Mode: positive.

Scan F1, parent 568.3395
{124.9983, 5} "C2H6O4P+"
{184.0731, 100} "C5H15NO4P+"
{185.0753, 5}
{568.3401, 73} "C30H51NO7P+ (precursor)"
ID: Composition C30H51NO7P+; not identified further. Class: Glycerophospholipids. Observed at 8.2 min.

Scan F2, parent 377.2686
{93.0715, 6}
{107.0853, 7} "C8H11+"
{130.0702, 9}
{162.1014, 8}
{164.1475, 6}
{165.0675, 6}
{173.1417, 7}
{196.8523, 6}
{197.1321, 6} "C15H17+ (loss of C8H20O4)"
{213.1638, 6} "C16H21+ (loss of C7H16O4)"
{229.1538, 8}
{231.1351, 9}
{232.1475, 6}
{259.1297, 7}
{259.1786, 9}
{269.0678, 6}
{279.9261, 6}
{323.2417, 22}
{335.0424, 7}
{341.2465, 100} "C23H33O2+ (loss of 2 H2O)"
{342.2502, 31}
{343.2573, 20}
{344.1294, 7}
{354.6823, 7}
{356.0150, 7}
{359.2588, 36} "C23H35O3+ (loss of H2O)"
{373.3116, 7}
{375.2530, 9}
ID: Composition C23H37O4+; not identified further. Observed at 6.4 min.

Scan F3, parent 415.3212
{81.0706, 7} "C6H9+"
{93.0706, 10} "C7H9+"
{95.0861, 9} "C7H11+"
{145.1009, 10} "C11H13+"
{147.1168, 14} "C11H15+"
{161.1351, 12}
{183.1277, 9}
{187.1488, 12} "C14H19+"
{189.1577, 7}
{205.1941, 10} "C15H25+"
{209.0576, 15}
{213.1408, 8}
{241.1966, 11}
{243.2082, 8} "C18H27+ (loss of C9H16O3)"
{254.1989, 20}
{255.2097, 49} "C19H27+ (loss of C8H16O3)"
{256.2147, 8}
{257.2310, 12}
{273.2169, 20}
{281.0709, 8}
{289.0610, 8}
{305.9527, 12}
{338.1519, 11}
{342.2054, 10}
{379.3050, 13}
{395.3015, 9}
{397.3081, 100} "C27H41O2+ (loss of H2O)"
{398.3161, 27} "C27H42O2+•"
ID: Composition C27H43O3+; not identified further. Class: Steroids and steroid derivatives. Observed at 7.0 min.

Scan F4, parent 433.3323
{84.0468, 6}
{97.0658, 6}
{119.0849, 13} "C9H11+"
{120.0865, 12}
{157.1046, 7}
{158.1091, 7}
{162.1312, 8}
{171.1271, 5}
{185.1302, 6}
{197.1346, 6}
{253.1544, 17}
{267.1720, 7}
{268.1765, 9}
{269.1895, 10}
{281.1363, 10}
{297.1395, 5}
{303.1216, 5}
{314.2540, 6}
{339.2633, 5}
{379.2969, 9} "C27H39O+ (loss of 3 H2O)"
{397.3109, 100} "C27H41O2+ (loss of 2 H2O)"
{398.3159, 12}
{399.3274, 5}
{415.2079, 14}
{415.3192, 29} "C27H43O3+ (loss of H2O)"
{416.3243, 10}
{431.1926, 5}
{433.3313, 28} "C27H45O4+ (precursor)"
ID: Composition C27H45O4+; not identified further. Observed at 7.5 min.

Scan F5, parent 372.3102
{85.0285, 35} "C4H5O2+"
{144.1036, 4}
{212.2112, 2}
{214.8569, 2}
{266.9225, 1}
{311.6812, 2}
{313.1797, 2}
{313.2395, 4}
{369.9901, 2}
{372.3108, 100} "C21H42NO4+ (precursor)"
ID: Composition C21H42NO4+; not identified further. Class: Fatty Acyls. Observed at 8.0 min.

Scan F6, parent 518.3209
{86.0968, 10} "C5H12N+"
{104.1076, 7} "C5H14NO+"
{125.0022, 3}
{146.9829, 13} "C4H4O4P+"
{184.0744, 36} "C12H10NO+"
{185.0793, 4}
{243.0078, 3}
{246.9266, 3}
{280.3506, 4}
{294.0415, 3}
{308.0942, 8}
{313.2717, 14} "C19H37O3+"
{314.2777, 9}
{315.2769, 4}
{324.0093, 3}
{342.3150, 3}
{374.0765, 3}
{413.2605, 4}
{438.3923, 3}
{455.7448, 3}
{459.2447, 16} "C21H41NaO7P+ (loss of C3H9N)"
{460.2568, 3}
{462.9000, 3}
{469.5238, 3}
{478.3279, 7}
{498.4957, 6}
{500.4912, 4}
{518.3207, 100} "C24H50NNaO7P+ (precursor)"
ID: Composition C24H50NNaO7P+; not identified further. Class: Glycerophospholipids. Observed at 8.4 min.

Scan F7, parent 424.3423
{85.0284, 23} "C4H5O2+"
{97.0996, 1}
{123.1154, 1} "C9H15+"
{144.1019, 2} "C7H14NO2+"
{424.3421, 100} "C25H46NO4+ (precursor)"
ID: acylcarnitine; CAR 18:2; C25H45NO4; [M+H]+. Observed at 8.5 min.

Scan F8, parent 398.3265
{81.0685, 2} "C6H9+"
{85.0282, 25} "C4H5O2+"
{99.9866, 1}
{103.0498, 1}
{122.1006, 1}
{123.1161, 1} "C9H15+"
{135.1273, 1}
{137.0521, 1}
{144.1055, 1}
{151.0972, 1}
{162.1008, 1}
{167.1423, 2} "C11H19O+"
{202.9503, 1}
{218.8571, 1}
{237.2239, 2}
{255.1567, 1} "C14H23O4+ (loss of C9H21N)"
{269.1607, 1}
{279.1585, 1}
{291.0638, 1}
{311.2118, 1}
{334.6753, 1}
{339.2560, 5}
{396.3012, 1}
{398.3271, 100} "C23H44NO4+ (precursor)"
ID: Composition C23H44NO4+; not identified further. Class: Fatty Acyls. Observed at 8.3 min.

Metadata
Sample origin: Mus musculus
Mass spectrometer: maXis
This injection: health: autism spectrum disorder model
Study: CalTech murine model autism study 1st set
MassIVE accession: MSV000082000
